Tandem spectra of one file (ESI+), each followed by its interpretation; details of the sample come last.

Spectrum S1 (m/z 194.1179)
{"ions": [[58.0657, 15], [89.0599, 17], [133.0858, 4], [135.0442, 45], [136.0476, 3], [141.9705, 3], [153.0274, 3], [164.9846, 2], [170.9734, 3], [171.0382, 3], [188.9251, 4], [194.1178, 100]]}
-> The ion is C11H16NO2+. (p = 0.99). Observed at 3 s.
Chance of each structure for C11H16NO2 [M]+: (4-carboxyphenyl)methyl-trimethylazanium, C[N+](C)(C)Cc1ccc(C(=O)O)cc1: 0.15; C[N+](C)(C)CC(=O)c1ccc(O)cc1 (in silico): 0.07; not listed: 0.78
Annotated peaks: m/z 194.1178 C11H16NO2+ (precursor); m/z 135.0442 C8H7O2+ (loss of C3H9N); m/z 58.0657 C3H8N+

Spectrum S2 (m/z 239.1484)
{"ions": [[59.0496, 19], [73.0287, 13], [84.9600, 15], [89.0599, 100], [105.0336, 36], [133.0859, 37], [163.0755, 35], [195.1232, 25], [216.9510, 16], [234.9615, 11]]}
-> The ion is C10H23O6+. Likely class: Organooxygen compounds. May be an in-source fragment. (p = 1.00). Observed at 13 s.
Annotated peaks: m/z 195.1232 C8H19O5+ (loss of C2H4O); m/z 133.0859 C6H13O3+; m/z 105.0336 C7H5O+; m/z 89.0599 C4H9O2+; m/z 73.0287 C3H5O2+; m/z 59.0496 C3H7O+

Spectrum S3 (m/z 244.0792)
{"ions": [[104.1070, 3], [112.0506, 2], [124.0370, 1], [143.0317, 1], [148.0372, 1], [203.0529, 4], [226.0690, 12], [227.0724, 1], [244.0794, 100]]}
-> Ion C8H15NNaO6+, likely [M+Na]+ of C8H15NO6; structure open. Likely class: Organooxygen compounds. (p = 0.98). Observed at 18 s.
Chance of each structure for C8H15NO6 [M+Na]+: N-acetylglucosamine, CC(=O)NC1C(O)OC(CO)C(O)C1O: 0.06; N#CCC(O)C(O)C(O)C(O)C(O)CO (in silico): 0.05; N-Acetyl-D-Mannosamine, CC(=O)NC(C=O)C(O)C(O)C(O)CO: 0.04; 2-ethanimidoyl-6-(hydroxymethyl)oxane-2,3,4,5-tetrol, CC(=N)C1(O)OC(CO)C(O)C(O)C1O: 0.03; not listed: 0.82
Annotated peaks: m/z 244.0794 C8H15NNaO6+ (precursor); m/z 226.0690 C8H13NNaO5+ (loss of H2O); m/z 203.0529 C6H12NaO6+ (loss of C2H3N); m/z 143.0317 C4H8NaO4+; m/z 124.0370 C4H7NNaO2+; m/z 104.1070 C5H14NO+

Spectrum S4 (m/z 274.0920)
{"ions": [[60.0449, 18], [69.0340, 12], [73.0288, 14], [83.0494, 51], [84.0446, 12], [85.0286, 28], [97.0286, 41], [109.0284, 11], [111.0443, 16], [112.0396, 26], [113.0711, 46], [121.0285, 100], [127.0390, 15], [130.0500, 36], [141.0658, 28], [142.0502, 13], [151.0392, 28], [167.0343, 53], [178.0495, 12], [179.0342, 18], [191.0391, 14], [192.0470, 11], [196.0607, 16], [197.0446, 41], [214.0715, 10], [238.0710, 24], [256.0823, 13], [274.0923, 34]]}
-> The ion is C11H16NO7+. (p = 1.00). Observed at 20 s.
Annotated peaks: m/z 274.0923 C11H16NO7+ (precursor); m/z 256.0823 C11H14NO6+ (loss of H2O); m/z 238.0710 C11H12NO5+ (loss of 2 H2O); m/z 214.0715 C9H12NO5+ (loss of C2H4O2); m/z 197.0446 C9H9O5+ (loss of C2H7NO2); m/z 196.0607 C9H10NO4+ (loss of C2H6O3); m/z 179.0342 C9H7O4+ (loss of C2H9NO3); m/z 178.0495 C9H8NO3+ (loss of C2H8O4); m/z 167.0343 C8H7O4+; m/z 151.0392 C8H7O3+; m/z 142.0502 C6H8NO3+; m/z 130.0500 C5H8NO3+; m/z 127.0390 C6H7O3+; m/z 121.0285 C7H5O2+; m/z 112.0396 C5H6NO2+; m/z 111.0443 C6H7O2+; m/z 109.0284 C6H5O2+; m/z 97.0286 C5H5O2+; m/z 85.0286 C4H5O2+; m/z 84.0446 C4H6NO+; m/z 83.0494 C5H7O+; m/z 73.0288 C3H5O2+; m/z 69.0340 C4H5O+; m/z 60.0449 C2H6NO+

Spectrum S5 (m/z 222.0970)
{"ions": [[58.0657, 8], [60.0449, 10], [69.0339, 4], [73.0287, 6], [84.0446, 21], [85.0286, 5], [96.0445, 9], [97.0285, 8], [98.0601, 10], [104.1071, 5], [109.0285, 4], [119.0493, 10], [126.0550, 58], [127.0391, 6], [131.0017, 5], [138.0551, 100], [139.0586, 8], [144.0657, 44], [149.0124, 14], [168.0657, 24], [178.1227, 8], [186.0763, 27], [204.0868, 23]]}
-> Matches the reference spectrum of N-acetylglucosamine. Formula C8H15NO6, ion [M+H]+, structure CC(=O)NC1C(O)OC(CO)C(O)C1O. Ambiguous: N-Acetyl-D-Mannosamine (CC(O)=NC(C=O)C(O)C(O)C(O)CO) fits too. Compound class: Organic oxygen compounds / Organooxygen compounds. Observed at 20 s.
Annotated peaks: m/z 204.0868 C8H14NO5+ (loss of H2O); m/z 186.0763 C8H12NO4+ (loss of 2 H2O); m/z 168.0657 C8H10NO3+ (loss of 3 H2O); m/z 144.0657 C6H10NO3+ (loss of C2H6O3); m/z 138.0551 C7H8NO2+ (loss of CH8O4); m/z 127.0391 C6H7O3+ (loss of C2H9NO3); m/z 126.0550 C6H8NO2+ (loss of C2H8O4); m/z 109.0285 C6H5O2+; m/z 98.0601 C5H8NO+; m/z 97.0285 C5H5O2+; m/z 96.0445 C5H6NO+; m/z 84.0446 C4H6NO+; m/z 60.0449 C2H6NO+; m/z 58.0657 C3H8N+

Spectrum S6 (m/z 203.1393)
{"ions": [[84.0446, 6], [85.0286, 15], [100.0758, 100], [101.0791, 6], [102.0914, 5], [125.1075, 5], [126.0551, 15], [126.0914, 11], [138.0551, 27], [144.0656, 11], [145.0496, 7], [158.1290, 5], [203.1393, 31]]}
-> The ion is C9H19N2O3+. (p = 0.98). Observed at 21 s.
Annotated peaks: m/z 203.1393 C9H19N2O3+ (precursor); m/z 144.0656 C6H10NO3+ (loss of C3H9N); m/z 126.0914 C7H12NO+ (loss of C2H7NO2); m/z 126.0551 C6H8NO2+ (loss of C3H11NO); m/z 125.1075 C7H13N2+ (loss of C2H6O3); m/z 102.0914 C5H12NO+; m/z 100.0758 C5H10NO+; m/z 85.0286 C4H5O2+; m/z 84.0446 C4H6NO+

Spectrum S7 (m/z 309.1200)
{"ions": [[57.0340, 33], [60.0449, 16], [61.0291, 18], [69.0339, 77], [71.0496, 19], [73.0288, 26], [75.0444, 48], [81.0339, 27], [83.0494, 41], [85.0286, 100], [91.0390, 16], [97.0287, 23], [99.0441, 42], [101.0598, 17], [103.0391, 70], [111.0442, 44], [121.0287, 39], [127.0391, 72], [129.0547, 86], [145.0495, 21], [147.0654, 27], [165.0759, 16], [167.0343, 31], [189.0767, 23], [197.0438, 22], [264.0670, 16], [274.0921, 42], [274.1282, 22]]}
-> The ion is C12H21O9+. (p = 0.98). Observed at 22 s.
Annotated peaks: m/z 197.0438 C9H9O5+; m/z 189.0767 C8H13O5+; m/z 167.0343 C8H7O4+; m/z 165.0759 C6H13O5+; m/z 147.0654 C6H11O4+; m/z 145.0495 C6H9O4+; m/z 129.0547 C6H9O3+; m/z 127.0391 C6H7O3+; m/z 121.0287 C7H5O2+; m/z 111.0442 C6H7O2+; m/z 103.0391 C4H7O3+; m/z 101.0598 C5H9O2+; m/z 99.0441 C5H7O2+; m/z 97.0287 C5H5O2+; m/z 91.0390 C3H7O3+; m/z 85.0286 C4H5O2+; m/z 83.0494 C5H7O+; m/z 81.0339 C5H5O+; m/z 75.0444 C3H7O2+; m/z 73.0288 C3H5O2+; m/z 71.0496 C4H7O+; m/z 69.0339 C4H5O+; m/z 61.0291 C2H5O2+; m/z 57.0340 C3H5O+

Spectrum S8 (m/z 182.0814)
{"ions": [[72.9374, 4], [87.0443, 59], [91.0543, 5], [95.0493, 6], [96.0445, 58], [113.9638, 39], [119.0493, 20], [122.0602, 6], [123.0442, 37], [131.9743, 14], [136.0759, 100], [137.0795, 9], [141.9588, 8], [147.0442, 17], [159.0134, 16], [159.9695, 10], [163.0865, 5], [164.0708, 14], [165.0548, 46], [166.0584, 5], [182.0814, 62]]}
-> The ion is C9H12NO3+. (p = 1.00). Observed at 23 s.
Annotated peaks: m/z 182.0814 C9H12NO3+ (precursor); m/z 165.0548 C9H9O3+ (loss of NH3); m/z 164.0708 C9H10NO2+ (loss of H2O); m/z 147.0442 C9H7O2+ (loss of H2O + NH3); m/z 136.0759 C8H10NO+ (loss of CH2O2); m/z 123.0442 C7H7O2+ (loss of C2H5NO); m/z 122.0602 C7H8NO+ (loss of C2H4O2); m/z 119.0493 C8H7O+ (loss of CH5NO2); m/z 96.0445 C5H6NO+ (loss of C4H6O2); m/z 95.0493 C6H7O+ (loss of C3H5NO2); m/z 91.0543 C7H7+ (loss of C2H5NO3); m/z 87.0443 C4H7O2+ (loss of C5H5NO)

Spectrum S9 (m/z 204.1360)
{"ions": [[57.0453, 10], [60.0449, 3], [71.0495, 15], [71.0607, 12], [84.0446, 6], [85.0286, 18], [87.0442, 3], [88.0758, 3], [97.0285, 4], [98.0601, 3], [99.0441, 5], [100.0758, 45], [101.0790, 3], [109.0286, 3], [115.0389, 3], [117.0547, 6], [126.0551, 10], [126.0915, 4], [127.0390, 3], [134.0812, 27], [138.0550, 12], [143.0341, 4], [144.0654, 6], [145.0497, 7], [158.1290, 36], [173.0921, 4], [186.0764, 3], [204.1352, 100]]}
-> The ion is C8H18N3O3+. (p = 0.95). Observed at 23 s.
Annotated peaks: m/z 204.1352 C8H18N3O3+ (precursor); m/z 173.0921 C7H13N2O3+ (loss of CH5N); m/z 158.1290 C7H16N3O+ (loss of CH2O2); m/z 144.0654 C6H10NO3+ (loss of C2H8N2); m/z 134.0812 C5H12NO3+ (loss of C3H6N2); m/z 126.0915 C7H12NO+ (loss of CH6N2O2); m/z 126.0551 C6H8NO2+ (loss of C2H10N2O); m/z 117.0547 C5H9O3+ (loss of C3H9N3); m/z 115.0389 C5H7O3+ (loss of C3H11N3); m/z 109.0286 C6H5O2+ (loss of C2H13N3O); m/z 100.0758 C5H10NO+; m/z 99.0441 C5H7O2+; m/z 98.0601 C5H8NO+; m/z 97.0285 C5H5O2+; m/z 88.0758 C4H10NO+; m/z 87.0442 C4H7O2+; m/z 85.0286 C4H5O2+; m/z 84.0446 C4H6NO+; m/z 71.0607 C3H7N2+; m/z 71.0495 C4H7O+; m/z 60.0449 C2H6NO+; m/z 57.0453 C2H5N2+

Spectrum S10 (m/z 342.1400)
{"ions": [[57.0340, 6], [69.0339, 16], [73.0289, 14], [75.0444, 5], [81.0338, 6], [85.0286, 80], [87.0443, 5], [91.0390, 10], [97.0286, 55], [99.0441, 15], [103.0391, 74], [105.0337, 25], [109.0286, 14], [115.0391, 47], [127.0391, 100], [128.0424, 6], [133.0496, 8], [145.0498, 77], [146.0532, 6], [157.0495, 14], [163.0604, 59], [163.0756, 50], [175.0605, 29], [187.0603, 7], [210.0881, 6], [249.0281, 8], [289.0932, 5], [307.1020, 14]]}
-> The ion is C12H24NO10+. (p = 0.99). Observed at 24 s.
Annotated peaks: m/z 307.1020 C12H19O9+ (loss of H2O + NH3); m/z 289.0932 C12H17O8+ (loss of 2 H2O + NH3); m/z 187.0603 C8H11O5+; m/z 175.0605 C7H11O5+; m/z 163.0756 C10H11O2+; m/z 163.0604 C6H11O5+; m/z 157.0495 C7H9O4+; m/z 145.0498 C6H9O4+; m/z 133.0496 C5H9O4+; m/z 127.0391 C6H7O3+; m/z 115.0391 C5H7O3+; m/z 109.0286 C6H5O2+; m/z 105.0337 C7H5O+; m/z 103.0391 C4H7O3+; m/z 99.0441 C5H7O2+; m/z 97.0286 C5H5O2+; m/z 91.0390 C3H7O3+; m/z 87.0443 C4H7O2+; m/z 85.0286 C4H5O2+; m/z 81.0338 C5H5O+; m/z 75.0444 C3H7O2+; m/z 73.0289 C3H5O2+; m/z 69.0339 C4H5O+; m/z 57.0340 C3H5O+

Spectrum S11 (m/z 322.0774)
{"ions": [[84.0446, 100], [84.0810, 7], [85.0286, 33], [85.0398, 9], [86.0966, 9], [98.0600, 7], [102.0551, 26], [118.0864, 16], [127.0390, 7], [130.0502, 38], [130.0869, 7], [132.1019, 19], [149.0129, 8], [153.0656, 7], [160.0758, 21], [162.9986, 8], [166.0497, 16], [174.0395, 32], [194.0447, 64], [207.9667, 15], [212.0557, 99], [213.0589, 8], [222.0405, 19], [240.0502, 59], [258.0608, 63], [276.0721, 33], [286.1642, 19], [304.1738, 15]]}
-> Ion C11H16NO10+, likely [M+H]+ of C11H15NO10; structure open. Likely class: Carboxylic acids and derivatives. (p = 0.94). Observed at 24 s.
Chance of each structure for C11H15NO10 [M+H]+: O=C(O)CCC(NC(=O)CC(O)(CC(=O)O)C(=O)O)C(=O)O: 0.37; O=C(O)CCC(NC(=O)C(O)(CC(=O)O)CC(=O)O)C(=O)O: 0.11; NC(CCC(=O)O)C(=O)OC(CC(=O)O)(CC(=O)O)C(=O)O: 0.06; not listed: 0.46
Annotated peaks: m/z 276.0721 C10H14NO8+ (loss of CH2O2); m/z 258.0608 C10H12NO7+ (loss of CH2O2 + H2O); m/z 240.0502 C10H10NO6+ (loss of CH6O4); m/z 222.0405 C10H8NO5+; m/z 212.0557 C9H10NO5+; m/z 194.0447 C9H8NO4+; m/z 174.0395 C6H8NO5+; m/z 166.0497 C8H8NO3+; m/z 130.0869 C6H12NO2+; m/z 130.0502 C5H8NO3+; m/z 127.0390 C6H7O3+; m/z 118.0864 C5H12NO2+; m/z 102.0551 C4H8NO2+; m/z 98.0600 C5H8NO+; m/z 86.0966 C5H12N+; m/z 85.0286 C4H5O2+; m/z 84.0810 C5H10N+; m/z 84.0446 C4H6NO+

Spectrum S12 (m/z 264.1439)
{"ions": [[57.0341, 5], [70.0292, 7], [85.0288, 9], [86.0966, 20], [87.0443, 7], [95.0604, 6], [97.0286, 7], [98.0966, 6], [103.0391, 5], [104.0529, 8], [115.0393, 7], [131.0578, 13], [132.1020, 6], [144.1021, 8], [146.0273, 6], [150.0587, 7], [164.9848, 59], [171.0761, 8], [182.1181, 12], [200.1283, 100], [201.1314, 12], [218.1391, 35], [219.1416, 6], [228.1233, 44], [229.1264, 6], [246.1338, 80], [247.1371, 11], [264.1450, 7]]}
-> Ion C11H22NO6+, likely [M+H]+ of C11H21NO6; structure open. Likely class: Carboxylic acids and derivatives. (p = 0.94). Observed at 25 s.
Chance of each structure for C11H21NO6 [M+H]+: CC(C)CC(NCC(=O)C(O)C(O)CO)C(=O)O: 0.19; CC(C)CC(NCC1(O)OCC(O)C1O)C(=O)O (in silico): 0.06; not listed: 0.75
Annotated peaks: m/z 264.1450 C11H22NO6+ (precursor); m/z 246.1338 C11H20NO5+ (loss of H2O); m/z 228.1233 C11H18NO4+ (loss of 2 H2O); m/z 218.1391 C10H20NO4+ (loss of CH2O2); m/z 200.1283 C10H18NO3+ (loss of CH2O2 + H2O); m/z 182.1181 C10H16NO2+ (loss of CH6O4); m/z 144.1021 C7H14NO2+; m/z 132.1020 C6H14NO2+; m/z 115.0393 C5H7O3+; m/z 103.0391 C4H7O3+; m/z 98.0966 C6H12N+; m/z 97.0286 C5H5O2+; m/z 87.0443 C4H7O2+; m/z 86.0966 C5H12N+; m/z 85.0288 C4H5O2+; m/z 70.0292 C3H4NO+; m/z 57.0341 C3H5O+

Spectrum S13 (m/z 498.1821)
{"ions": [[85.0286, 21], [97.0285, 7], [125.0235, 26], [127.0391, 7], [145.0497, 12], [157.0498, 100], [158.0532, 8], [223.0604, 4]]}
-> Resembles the [M+NH4]+ spectrum of Orcinol gentiobioside (Cc1cc(O)cc(OC2OC(COC3OC(CO)C(O)C(O)C3O)C(O)C(O)C2O)c1, m/z 466.1919); the precursor differs by +O2. Formula C19H28O14, [M+NH4]+. Treat the relationship as a lead only. Observed at 27 s.
Annotated peaks: m/z 223.0604 C11H11O5+; m/z 157.0498 C7H9O4+; m/z 145.0497 C6H9O4+; m/z 127.0391 C6H7O3+; m/z 97.0285 C5H5O2+; m/z 85.0286 C4H5O2+

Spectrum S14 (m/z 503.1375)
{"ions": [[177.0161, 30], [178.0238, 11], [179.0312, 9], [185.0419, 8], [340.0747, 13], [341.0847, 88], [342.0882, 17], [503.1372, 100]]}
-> Ion C19H28NaO14+, likely [M+Na]+ of C19H28O14; structure open. Likely class: Organooxygen compounds. (p = 0.99). Observed at 28 s.
Chance of each structure for C19H28O14 [M+Na]+: COc1cc(O)cc(OC2OC(CO)C(O)C(O)C2O)c1OC1OC(CO)C(O)C(O)C1O (in silico): 0.11; COc1c(OC2OC(CO)C(O)C(O)C2O)ccc(OC2OC(CO)C(O)C(O)C2O)c1O (in silico): 0.04; COc1cc(OC2OC(CO)C(O)C(O)C2O)cc(O)c1OC1OC(CO)C(O)C(O)C1O (in silico): 0.04; not listed: 0.81
Annotated peaks: m/z 503.1372 C19H28NaO14+ (precursor); m/z 341.0847 C13H18NaO9+; m/z 340.0747 C13H17NaO9+•; m/z 185.0419 C6H10NaO5+; m/z 179.0312 C7H8NaO4+; m/z 178.0238 C7H7NaO4+•; m/z 177.0161 C7H6NaO4+

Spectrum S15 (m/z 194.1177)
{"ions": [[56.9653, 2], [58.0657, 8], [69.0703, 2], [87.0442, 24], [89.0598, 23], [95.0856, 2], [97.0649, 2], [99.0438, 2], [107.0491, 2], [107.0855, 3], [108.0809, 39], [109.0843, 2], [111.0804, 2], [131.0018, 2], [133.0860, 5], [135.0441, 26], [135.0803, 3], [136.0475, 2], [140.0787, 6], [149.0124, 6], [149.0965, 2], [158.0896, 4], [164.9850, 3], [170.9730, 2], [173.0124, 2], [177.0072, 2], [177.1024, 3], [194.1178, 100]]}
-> The ion is C11H16NO2+. (p = 0.99). Observed at 30 s.
Annotated peaks: m/z 194.1178 C11H16NO2+ (precursor); m/z 149.0965 C10H13O+ (loss of CH3NO); m/z 135.0803 C9H11O+ (loss of C2H5NO); m/z 135.0441 C8H7O2+ (loss of C3H9N); m/z 111.0804 C7H11O+ (loss of C4H5NO); m/z 108.0809 C7H10N+ (loss of C4H6O2); m/z 107.0855 C8H11+ (loss of C3H5NO2); m/z 107.0491 C7H7O+ (loss of C4H9NO); m/z 99.0438 C5H7O2+ (loss of C6H9N); m/z 97.0649 C6H9O+ (loss of C5H7NO); m/z 95.0856 C7H11+ (loss of C4H5NO2); m/z 87.0442 C4H7O2+; m/z 69.0703 C5H9+; m/z 58.0657 C3H8N+

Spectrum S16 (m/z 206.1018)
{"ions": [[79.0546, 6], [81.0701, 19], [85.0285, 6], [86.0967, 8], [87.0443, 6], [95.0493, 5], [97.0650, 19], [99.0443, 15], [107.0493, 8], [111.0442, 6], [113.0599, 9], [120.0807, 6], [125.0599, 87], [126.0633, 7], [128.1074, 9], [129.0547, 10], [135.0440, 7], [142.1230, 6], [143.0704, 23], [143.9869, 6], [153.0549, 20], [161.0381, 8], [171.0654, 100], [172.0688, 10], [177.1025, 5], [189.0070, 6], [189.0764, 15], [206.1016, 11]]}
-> Ion C8H16NO5+, likely [M+NH4]+ of C8H12O5; structure open. (p = 0.98). Observed at 31 s.
Annotated peaks: m/z 206.1016 C8H16NO5+ (precursor); m/z 189.0764 C8H13O5+ (loss of NH3); m/z 171.0654 C8H11O4+ (loss of H2O + NH3); m/z 153.0549 C8H9O3+ (loss of 2 H2O + NH3); m/z 143.0704 C7H11O3+ (loss of CH5NO2); m/z 135.0440 C8H7O2+ (loss of H9NO3); m/z 129.0547 C6H9O3+ (loss of C2H7NO2); m/z 125.0599 C7H9O2+ (loss of CH7NO3); m/z 113.0599 C6H9O2+ (loss of C2H7NO3); m/z 111.0442 C6H7O2+ (loss of C2H9NO3); m/z 107.0493 C7H7O+ (loss of CH9NO4); m/z 99.0443 C5H7O2+; m/z 97.0650 C6H9O+; m/z 95.0493 C6H7O+; m/z 87.0443 C4H7O2+; m/z 85.0285 C4H5O2+; m/z 81.0701 C6H9+; m/z 79.0546 C6H7+

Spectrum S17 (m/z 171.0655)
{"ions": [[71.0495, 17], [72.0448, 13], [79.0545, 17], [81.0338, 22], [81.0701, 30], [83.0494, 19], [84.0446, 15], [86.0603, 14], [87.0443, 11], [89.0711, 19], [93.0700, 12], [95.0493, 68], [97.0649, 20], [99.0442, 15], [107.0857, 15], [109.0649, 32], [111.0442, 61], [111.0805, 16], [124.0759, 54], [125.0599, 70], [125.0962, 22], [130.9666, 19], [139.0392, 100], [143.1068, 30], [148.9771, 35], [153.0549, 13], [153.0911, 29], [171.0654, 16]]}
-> Ion C8H11O4+, likely [M+H]+ of C8H10O4; structure open. (p = 0.94). Observed at 31 s.
Annotated peaks: m/z 171.0654 C8H11O4+ (precursor); m/z 153.0549 C8H9O3+ (loss of H2O); m/z 139.0392 C7H7O3+ (loss of CH4O); m/z 125.0599 C7H9O2+ (loss of CH2O2); m/z 111.0442 C6H7O2+ (loss of C2H4O2); m/z 109.0649 C7H9O+ (loss of CH2O3); m/z 99.0442 C5H7O2+ (loss of C3H4O2); m/z 97.0649 C6H9O+ (loss of C2H2O3); m/z 95.0493 C6H7O+ (loss of C2H4O3); m/z 93.0700 C7H9+ (loss of CH2O4); m/z 87.0443 C4H7O2+ (loss of C4H4O2); m/z 83.0494 C5H7O+ (loss of C3H4O3); m/z 81.0701 C6H9+ (loss of C2H2O4); m/z 81.0338 C5H5O+ (loss of C3H6O3); m/z 79.0545 C6H7+ (loss of C2H4O4); m/z 71.0495 C4H7O+

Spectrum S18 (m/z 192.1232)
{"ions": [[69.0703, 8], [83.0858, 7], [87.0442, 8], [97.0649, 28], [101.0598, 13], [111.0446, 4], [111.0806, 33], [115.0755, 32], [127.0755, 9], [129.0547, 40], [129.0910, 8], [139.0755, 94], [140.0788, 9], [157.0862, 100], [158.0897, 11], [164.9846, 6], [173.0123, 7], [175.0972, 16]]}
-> The ion is C8H18NO4+. (p = 1.00). Observed at 32 s.
Annotated peaks: m/z 175.0972 C8H15O4+ (loss of NH3); m/z 157.0862 C8H13O3+ (loss of H2O + NH3); m/z 139.0755 C8H11O2+ (loss of 2 H2O + NH3); m/z 129.0910 C7H13O2+ (loss of CH5NO2); m/z 129.0547 C6H9O3+ (loss of C2H9NO); m/z 127.0755 C7H11O2+ (loss of CH7NO2); m/z 115.0755 C6H11O2+ (loss of C2H7NO2); m/z 111.0806 C7H11O+ (loss of CH7NO3); m/z 111.0446 C6H7O2+ (loss of C2H11NO2); m/z 101.0598 C5H9O2+ (loss of C3H9NO2); m/z 97.0649 C6H9O+ (loss of C2H9NO3); m/z 87.0442 C4H7O2+; m/z 83.0858 C6H11+; m/z 69.0703 C5H9+

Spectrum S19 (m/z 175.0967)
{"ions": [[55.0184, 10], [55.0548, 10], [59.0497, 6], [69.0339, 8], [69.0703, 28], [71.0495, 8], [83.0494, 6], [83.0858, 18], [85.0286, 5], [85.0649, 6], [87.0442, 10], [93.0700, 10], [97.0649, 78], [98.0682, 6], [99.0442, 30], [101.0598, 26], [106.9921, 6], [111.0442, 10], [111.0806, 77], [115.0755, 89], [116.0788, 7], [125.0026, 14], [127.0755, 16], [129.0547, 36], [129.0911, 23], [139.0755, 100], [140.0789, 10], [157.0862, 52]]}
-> The ion is C8H15O4+. (p = 1.00). Observed at 33 s.
Annotated peaks: m/z 157.0862 C8H13O3+ (loss of H2O); m/z 139.0755 C8H11O2+ (loss of 2 H2O); m/z 129.0911 C7H13O2+ (loss of CH2O2); m/z 129.0547 C6H9O3+ (loss of C2H6O); m/z 127.0755 C7H11O2+ (loss of CH4O2); m/z 115.0755 C6H11O2+ (loss of C2H4O2); m/z 111.0806 C7H11O+ (loss of CH2O2 + H2O); m/z 111.0442 C6H7O2+ (loss of C2H8O2); m/z 101.0598 C5H9O2+ (loss of C3H6O2); m/z 99.0442 C5H7O2+ (loss of C3H8O2); m/z 97.0649 C6H9O+ (loss of C2H6O3); m/z 93.0700 C7H9+ (loss of CH6O4); m/z 87.0442 C4H7O2+ (loss of C4H8O2); m/z 85.0649 C5H9O+ (loss of C3H6O3); m/z 85.0286 C4H5O2+ (loss of C4H10O2); m/z 83.0858 C6H11+ (loss of C2H4O4); m/z 83.0494 C5H7O+ (loss of C3H8O3); m/z 71.0495 C4H7O+; m/z 69.0703 C5H9+; m/z 69.0339 C4H5O+; m/z 59.0497 C3H7O+; m/z 55.0548 C4H7+; m/z 55.0184 C3H3O+

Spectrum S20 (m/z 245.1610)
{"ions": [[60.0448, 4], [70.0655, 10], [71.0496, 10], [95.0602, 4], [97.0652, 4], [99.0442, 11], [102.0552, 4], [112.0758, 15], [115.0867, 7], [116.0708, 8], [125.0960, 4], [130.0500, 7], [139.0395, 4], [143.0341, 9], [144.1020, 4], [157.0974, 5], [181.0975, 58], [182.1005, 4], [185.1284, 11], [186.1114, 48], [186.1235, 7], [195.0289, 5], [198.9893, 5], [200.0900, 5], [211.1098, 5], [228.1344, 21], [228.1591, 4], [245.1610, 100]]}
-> Ion C10H21N4O3+, likely [M+H]+ of C10H20N4O3; structure open. Likely class: Carboxylic acids and derivatives. (p = 0.87). Observed at 34 s.
Chance of each structure for C10H20N4O3 [M+H]+: CCOC(=O)C(CCCN=C(N)N)NC(C)=O: 0.15; not listed: 0.85
Annotated peaks: m/z 245.1610 C10H21N4O3+ (precursor); m/z 228.1344 C10H18N3O3+ (loss of NH3); m/z 186.1235 C8H16N3O2+ (loss of C2H5NO); m/z 185.1284 C9H17N2O2+ (loss of CH4N2O); m/z 181.0975 C9H13N2O2+ (loss of CH8N2O); m/z 157.0974 C7H13N2O2+ (loss of C3H8N2O); m/z 144.1020 C7H14NO2+; m/z 130.0500 C5H8NO3+; m/z 125.0960 C8H13O+; m/z 116.0708 C5H10NO2+; m/z 115.0867 C5H11N2O+; m/z 112.0758 C6H10NO+; m/z 102.0552 C4H8NO2+; m/z 99.0442 C5H7O2+; m/z 97.0652 C6H9O+; m/z 95.0602 C5H7N2+; m/z 71.0496 C4H7O+; m/z 70.0655 C4H8N+; m/z 60.0448 C2H6NO+

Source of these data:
Source: Homo sapiens
Instrument: Q Exactive
Study design: Untargeted metabolomics of samples from infants, covering stool, oral, arm skin swabs and colostrum collected over the first days to two weeks of life. The design allows comparison of body sites and of collection days, with solvent blanks and standard mixes as controls.
Material: feces
Method: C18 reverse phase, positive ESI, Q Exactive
Time: day 4
Extract: ethanol-water (9:1)
Repository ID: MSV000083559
